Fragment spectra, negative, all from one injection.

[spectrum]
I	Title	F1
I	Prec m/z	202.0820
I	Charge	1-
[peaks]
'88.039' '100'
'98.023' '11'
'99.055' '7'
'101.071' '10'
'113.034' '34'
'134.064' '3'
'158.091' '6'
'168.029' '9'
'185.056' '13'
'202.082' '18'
Best ion formula, uncertain: C7H12N3O4-. Possibly formed in the source. (p = 0.82). Retention 9.0 min. Collision energy 30.
Fragment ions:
  202.082: precursor
  185.056: C7H9N2O4- loss of NH3
  158.091: C6H12N3O2- loss of CO2
  113.034: C4H5N2O2- loss of C3H7NO2
  101.071: C4H9N2O-
  99.055: C4H7N2O-
  98.023: C4H4NO2-
  88.039: C3H6NO2-

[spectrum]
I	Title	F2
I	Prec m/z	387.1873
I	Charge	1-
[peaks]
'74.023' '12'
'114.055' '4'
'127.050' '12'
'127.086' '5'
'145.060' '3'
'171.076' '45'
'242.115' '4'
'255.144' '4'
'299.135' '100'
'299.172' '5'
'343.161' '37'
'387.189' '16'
Ion C16H27N4O7-, likely [M-H]- of C16H28N4O7; structure open. (p = 0.96). Retention 8.8 min. Collision energy 30.
Structure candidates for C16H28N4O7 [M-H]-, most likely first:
  CC(N)C(=O)NC(C(=O)N1CCCC1C(=O)NC(C(=O)O)C(C)O)C(C)O (in silico) (0.14)
  CC(NC(=O)C1CCCN1C(=O)C(NC(=O)C(N)C(C)O)C(C)O)C(=O)O (0.04)
  none of these (0.82)
Fragment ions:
  387.189: precursor
  255.144: C11H19N4O3-
  171.076: C7H11N2O3-
  127.086: C6H11N2O-
  127.050: C5H7N2O2-
  114.055: C5H8NO2-
  74.023: C2H4NO2-

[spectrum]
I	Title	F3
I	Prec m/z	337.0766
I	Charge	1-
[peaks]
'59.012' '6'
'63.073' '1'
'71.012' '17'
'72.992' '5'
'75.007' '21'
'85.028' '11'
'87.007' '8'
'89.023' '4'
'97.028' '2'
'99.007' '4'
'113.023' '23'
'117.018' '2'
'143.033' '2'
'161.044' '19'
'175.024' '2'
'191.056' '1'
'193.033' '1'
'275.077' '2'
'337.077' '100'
Ion C12H17O11-, likely [M-H]- of C12H18O11; structure open. Likely class: Organooxygen compounds. (p = 0.97). Retention 8.8 min. Collision energy 30.
Fragment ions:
  337.077: precursor
  193.033: C6H9O7-
  175.024: C6H7O6-
  161.044: C6H9O5-
  143.033: C6H7O4-
  117.018: C4H5O4-
  113.023: C5H5O3-
  99.007: C4H3O3-
  97.028: C5H5O2-
  89.023: C3H5O3-
  87.007: C3H3O3-
  85.028: C4H5O2-
  75.007: C2H3O3-
  72.992: C2HO3-
  71.012: C3H3O2-
  59.012: C2H3O2-

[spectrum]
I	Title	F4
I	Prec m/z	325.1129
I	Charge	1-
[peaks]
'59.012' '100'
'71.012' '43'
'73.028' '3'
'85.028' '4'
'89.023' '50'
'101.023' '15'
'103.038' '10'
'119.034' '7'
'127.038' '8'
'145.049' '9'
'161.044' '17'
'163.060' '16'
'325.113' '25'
Ion formula C12H21O10-; adduct and structure open. Likely class: Organooxygen compounds. (p = 1.00). Retention 9.1 min. Collision energy 30.
Fragment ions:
  325.113: precursor
  163.060: C6H11O5-
  161.044: C6H9O5-
  145.049: C6H9O4-
  127.038: C6H7O3-
  119.034: C4H7O4-
  103.038: C4H7O3-
  101.023: C4H5O3-
  89.023: C3H5O3-
  85.028: C4H5O2-
  71.012: C3H3O2-
  59.012: C2H3O2-

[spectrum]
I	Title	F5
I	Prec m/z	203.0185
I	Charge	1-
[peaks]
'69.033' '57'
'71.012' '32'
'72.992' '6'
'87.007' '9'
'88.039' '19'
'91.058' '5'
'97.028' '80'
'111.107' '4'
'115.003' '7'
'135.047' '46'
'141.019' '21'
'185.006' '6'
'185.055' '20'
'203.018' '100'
Ion C7H7O7-, likely [M-H]- of C7H8O7; structure open. (p = 0.99). Retention 9.4 min. Collision energy 30.
Structure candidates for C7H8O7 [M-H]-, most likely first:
  O=C(O)CC(O)C1OC(=O)C(O)=C1O (0.24)
  Daucic acid, O=C(O)C1=CC(O)C(O)C(C(=O)O)O1 (0.12)
  none of these (0.64)
Fragment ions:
  203.018: precursor
  185.006: C7H5O6- loss of H2O
  141.019: C6H5O4- loss of CH2O3
  115.003: C4H3O4- loss of C3H4O3
  97.028: C5H5O2-
  87.007: C3H3O3-
  72.992: C2HO3-
  71.012: C3H3O2-
  69.033: C4H5O-

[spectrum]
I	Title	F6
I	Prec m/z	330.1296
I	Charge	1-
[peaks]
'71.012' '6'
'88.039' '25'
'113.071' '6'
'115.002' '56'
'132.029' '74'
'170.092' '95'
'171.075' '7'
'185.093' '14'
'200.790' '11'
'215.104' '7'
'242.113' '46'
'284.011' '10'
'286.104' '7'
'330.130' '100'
Ion C13H20N3O7-, likely [M-H]- of C13H21N3O7; structure open. (p = 0.99). Retention 8.8 min. Collision energy 30.
Structure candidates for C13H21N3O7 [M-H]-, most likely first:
  Pro-Thr-Asp, CC(O)C(NC(=O)C1CCCN1)C(=O)NC(CC(=O)O)C(=O)O (0.42)
  Thr-Pro-Asp, CC(O)C(N)C(=O)N1CCCC1C(=O)NC(CC(=O)O)C(=O)O (0.16)
  none of these (0.42)
Fragment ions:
  330.130: precursor
  242.113: C10H16N3O4- loss of C3H4O3
  185.093: C8H13N2O3-
  171.075: C7H11N2O3-
  170.092: C7H12N3O2-
  132.029: C4H6NO4-
  115.002: C4H3O4-
  113.071: C5H9N2O-
  88.039: C3H6NO2-

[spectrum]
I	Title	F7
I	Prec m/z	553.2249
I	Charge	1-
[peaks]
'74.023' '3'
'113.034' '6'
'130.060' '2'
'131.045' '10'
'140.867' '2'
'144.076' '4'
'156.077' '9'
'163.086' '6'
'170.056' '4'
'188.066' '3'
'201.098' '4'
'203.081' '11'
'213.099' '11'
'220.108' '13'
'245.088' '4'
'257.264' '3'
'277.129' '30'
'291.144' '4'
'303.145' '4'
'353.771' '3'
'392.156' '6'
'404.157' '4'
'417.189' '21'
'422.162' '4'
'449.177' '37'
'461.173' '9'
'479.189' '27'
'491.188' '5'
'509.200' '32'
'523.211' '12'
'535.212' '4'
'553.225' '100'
Ion formula C23H33N6O10-; adduct and structure open. Likely class: Polypeptides. (p = 0.91). Retention 9.0 min. Collision energy 30.
Fragment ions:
  553.225: precursor
  535.212: C23H31N6O9- loss of H2O
  523.211: C22H31N6O9- loss of CH2O
  479.189: C22H29N3O9-•
  461.173: C20H25N6O7- loss of C3H8O3
  449.177: C19H25N6O7-
  422.162: C18H24N5O7-
  291.144: C14H19N4O3-
  220.108: C11H14N3O2-
  203.081: C11H11N2O2-
  201.098: C7H13N4O3-
  188.066: C6H10N3O4-
  170.056: C6H8N3O3-
  163.086: C9H11N2O-
  156.077: C6H10N3O2-
  144.076: C5H10N3O2-
  131.045: C4H7N2O3-
  130.060: C4H8N3O2-
  113.034: C4H5N2O2-
  74.023: C2H4NO2-

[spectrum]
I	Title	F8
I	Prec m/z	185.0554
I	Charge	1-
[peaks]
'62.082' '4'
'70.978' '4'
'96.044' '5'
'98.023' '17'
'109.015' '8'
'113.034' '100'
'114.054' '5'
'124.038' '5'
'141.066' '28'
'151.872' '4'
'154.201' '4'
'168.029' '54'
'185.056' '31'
Best ion formula, uncertain: C7H9N2O4-. Likely class: Carboxylic acids and derivatives. Possibly formed in the source. (p = 0.82). Retention 9.3 min. Collision energy 30.
Fragment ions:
  185.056: precursor
  168.029: C7H6NO4- loss of NH3
  141.066: C6H9N2O2- loss of CO2
  124.038: C6H6NO2- loss of CH3NO2
  113.034: C4H5N2O2- loss of C3H4O2
  98.023: C4H4NO2- loss of C3H5NO2
  96.044: C5H6NO- loss of C2H3NO3

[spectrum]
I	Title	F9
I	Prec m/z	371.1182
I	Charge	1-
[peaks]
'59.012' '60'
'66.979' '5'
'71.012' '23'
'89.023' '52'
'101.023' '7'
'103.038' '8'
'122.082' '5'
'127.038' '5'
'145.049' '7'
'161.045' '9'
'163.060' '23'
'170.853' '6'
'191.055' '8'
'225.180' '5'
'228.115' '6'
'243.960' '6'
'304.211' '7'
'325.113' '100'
Ion formula C13H23O12-; adduct and structure open. Likely class: Organooxygen compounds. (p = 1.00). Retention 9.0 min. Collision energy 30.
Fragment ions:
  325.113: C12H21O10- loss of CH2O2
  191.055: C7H11O6-
  163.060: C6H11O5-
  161.045: C6H9O5-
  145.049: C6H9O4-
  127.038: C6H7O3-
  103.038: C4H7O3-
  101.023: C4H5O3-
  89.023: C3H5O3-
  71.012: C3H3O2-
  59.012: C2H3O2-

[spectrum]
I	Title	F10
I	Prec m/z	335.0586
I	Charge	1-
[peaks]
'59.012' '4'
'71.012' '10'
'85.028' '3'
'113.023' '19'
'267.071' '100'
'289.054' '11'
Ion formula C10H16NaO11-; adduct and structure open. This ion alone may not settle the call. (p = 0.90). Retention 9.2 min. Collision energy 30.
Fragment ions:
  267.071: C9H15O9- loss of CHNaO2
  113.023: C5H5O3-
  71.012: C3H3O2-
  59.012: C2H3O2-

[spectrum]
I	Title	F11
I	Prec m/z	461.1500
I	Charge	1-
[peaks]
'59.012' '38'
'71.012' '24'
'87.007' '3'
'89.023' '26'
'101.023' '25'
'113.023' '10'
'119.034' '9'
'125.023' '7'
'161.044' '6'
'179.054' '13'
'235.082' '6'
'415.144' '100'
Ion formula C16H29O15-; adduct and structure open. Likely class: Glycerolipids. (p = 0.99). Retention 9.4 min. Collision energy 30.
Fragment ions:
  415.144: C15H27O13- loss of CH2O2
  179.054: C6H11O6-
  161.044: C6H9O5-
  125.023: C6H5O3-
  119.034: C4H7O4-
  113.023: C5H5O3-
  101.023: C4H5O3-
  89.023: C3H5O3-
  71.012: C3H3O2-
  59.012: C2H3O2-

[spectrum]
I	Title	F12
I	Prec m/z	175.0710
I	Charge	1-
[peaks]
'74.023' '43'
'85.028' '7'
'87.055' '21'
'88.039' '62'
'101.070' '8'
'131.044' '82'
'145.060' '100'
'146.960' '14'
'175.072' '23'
Ion C6H11N2O4-, likely [M-H]- of C6H12N2O4; structure open. Likely class: Carboxylic acids and derivatives. (p = 0.99). Retention 8.9 min. Collision energy 30.
Structure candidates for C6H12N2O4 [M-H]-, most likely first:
  H-Thr-Gly-OH, CC(O)C(N)C(=O)NCC(=O)O (0.43)
  H-ser-ala-oh, CC(NC(=O)C(N)CO)C(=O)O (0.07)
  Glycyl-dl-threonine, CC(O)C(NC(=O)CN)C(=O)O (0.06)
  none of these (0.44)
Fragment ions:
  175.072: precursor
  145.060: C5H9N2O3- loss of CH2O
  131.044: C4H7N2O3- loss of C2H4O
  101.070: C4H9N2O- loss of C2H2O3
  88.039: C3H6NO2- loss of C3H5NO2
  87.055: C3H7N2O- loss of C3H4O3
  85.028: C4H5O2- loss of C2H6N2O2
  74.023: C2H4NO2-

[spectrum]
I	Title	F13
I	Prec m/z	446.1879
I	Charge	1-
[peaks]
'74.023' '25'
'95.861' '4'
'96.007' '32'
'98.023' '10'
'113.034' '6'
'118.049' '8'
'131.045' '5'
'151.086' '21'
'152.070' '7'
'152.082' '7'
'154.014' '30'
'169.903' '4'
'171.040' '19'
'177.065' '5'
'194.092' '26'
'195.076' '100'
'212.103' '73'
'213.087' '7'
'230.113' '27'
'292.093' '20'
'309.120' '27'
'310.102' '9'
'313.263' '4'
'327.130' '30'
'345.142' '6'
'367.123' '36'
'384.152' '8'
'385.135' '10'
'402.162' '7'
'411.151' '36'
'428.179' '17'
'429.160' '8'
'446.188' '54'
Ion C17H28N5O9-, likely [M-H]- of C17H29N5O9; structure open. Likely class: Polypeptides. (p = 0.97). Retention 9.4 min. Collision energy 30.
Fragment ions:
  446.188: precursor
  429.160: C17H25N4O9- loss of NH3
  411.151: C17H23N4O8- loss of H2O + NH3
  402.162: C15H24N5O8- loss of C2H4O
  385.135: C15H21N4O8- loss of C2H7NO
  367.123: C15H19N4O7- loss of C2H9NO2
  310.102: C13H16N3O6-
  230.113: C9H16N3O4-
  213.087: C9H13N2O4-
  212.103: C9H14N3O3-
  195.076: C9H11N2O3-
  194.092: C9H12N3O2-
  177.065: C9H9N2O2-
  171.040: C6H7N2O4-
  154.014: C6H4NO4-
  152.082: C7H10N3O-
  152.070: C8H10NO2-
  151.086: C8H11N2O-
  131.045: C4H7N2O3-
  118.049: C4H8NO3-
  113.034: C4H5N2O2-
  98.023: C4H4NO2-
  96.007: C4H2NO2-
  74.023: C2H4NO2-

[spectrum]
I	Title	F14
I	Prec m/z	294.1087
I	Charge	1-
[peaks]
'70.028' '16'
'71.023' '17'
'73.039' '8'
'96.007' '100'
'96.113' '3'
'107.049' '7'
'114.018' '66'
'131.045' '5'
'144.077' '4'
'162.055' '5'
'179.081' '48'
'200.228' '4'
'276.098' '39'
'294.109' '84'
Ion formula C13H16N3O5-; adduct and structure open. Likely class: Carboxylic acids and derivatives. (p = 1.00). Retention 8.8 min. Collision energy 30.
Fragment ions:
  294.109: precursor
  276.098: C13H14N3O4- loss of H2O
  179.081: C9H11N2O2-
  162.055: C9H8NO2-
  131.045: C4H7N2O3-
  114.018: C4H4NO3-
  107.049: C7H7O-
  96.007: C4H2NO2-
  73.039: C2H5N2O-
  71.023: C2H3N2O-
  70.028: C3H4NO-

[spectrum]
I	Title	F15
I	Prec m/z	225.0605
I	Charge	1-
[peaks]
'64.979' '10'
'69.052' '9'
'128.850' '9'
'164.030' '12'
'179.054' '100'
Ion formula C7H13O8-; adduct and structure open. (p = 0.92). Retention 8.9 min. Collision energy 30.
Fragment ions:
  179.054: C6H11O6- loss of CH2O2

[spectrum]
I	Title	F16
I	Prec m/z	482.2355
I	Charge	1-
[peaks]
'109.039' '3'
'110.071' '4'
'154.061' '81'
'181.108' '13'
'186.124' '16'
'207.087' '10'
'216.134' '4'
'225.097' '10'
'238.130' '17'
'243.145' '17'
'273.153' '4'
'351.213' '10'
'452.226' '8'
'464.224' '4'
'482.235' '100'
Ion C20H32N7O7-, likely [M-H]- of C20H33N7O7; structure open. Likely class: Polypeptides. (p = 0.98). Retention 9.2 min. Collision energy 30.
Fragment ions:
  482.235: precursor
  464.224: C20H30N7O6- loss of H2O
  273.153: C11H21N4O4-
  207.087: C9H11N4O2-
  181.108: C8H13N4O-
  154.061: C6H8N3O2-
  110.071: C5H8N3-

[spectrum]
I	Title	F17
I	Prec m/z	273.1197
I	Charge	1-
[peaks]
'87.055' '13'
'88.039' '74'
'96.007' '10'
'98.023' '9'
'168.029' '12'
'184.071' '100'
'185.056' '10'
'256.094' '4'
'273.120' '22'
Ion formula C10H17N4O5-; adduct and structure open. (p = 1.00). Retention 9.1 min. Collision energy 30.
Fragment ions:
  273.120: precursor
  185.056: C7H9N2O4- loss of C3H8N2O
  184.071: C7H10N3O3- loss of C3H7NO2
  168.029: C7H6NO4-
  98.023: C4H4NO2-
  96.007: C4H2NO2-
  88.039: C3H6NO2-
  87.055: C3H7N2O-

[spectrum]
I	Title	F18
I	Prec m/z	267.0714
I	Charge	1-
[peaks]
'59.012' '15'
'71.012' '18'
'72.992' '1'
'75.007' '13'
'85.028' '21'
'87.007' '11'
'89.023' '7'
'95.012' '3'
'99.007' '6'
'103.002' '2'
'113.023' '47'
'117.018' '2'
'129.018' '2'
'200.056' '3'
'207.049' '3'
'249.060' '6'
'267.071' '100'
Ion C9H15O9-, likely [M-H]- of C9H16O9; structure open. (p = 0.99). Retention 9.2 min. Collision energy 30.
Structure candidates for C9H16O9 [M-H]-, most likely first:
  O=C(O)C1OC(OCC(O)CO)C(O)C(O)C1O (in silico) (0.06)
  O=C(O)C1OC(C(O)C(O)CO)C(O)C(O)C1O (0.05)
  O=C(O)C1OC(OC(CO)CO)C(O)C(O)C1O (in silico) (0.04)
  none of these (0.85)
Fragment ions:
  267.071: precursor
  249.060: C9H13O8- loss of H2O
  207.049: C7H11O7- loss of C2H4O2
  113.023: C5H5O3-
  99.007: C4H3O3-
  95.012: C5H3O2-
  89.023: C3H5O3-
  87.007: C3H3O3-
  85.028: C4H5O2-
  75.007: C2H3O3-
  71.012: C3H3O2-
  59.012: C2H3O2-

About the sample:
Sample origin: Homo sapiens
Instrument: Thermo Q Exactive Plus Orbitrap
Run details: time: time point 16; material: jejunum lumen supernatant; method: HILIC, negative mode; factor: Time point 16
Project: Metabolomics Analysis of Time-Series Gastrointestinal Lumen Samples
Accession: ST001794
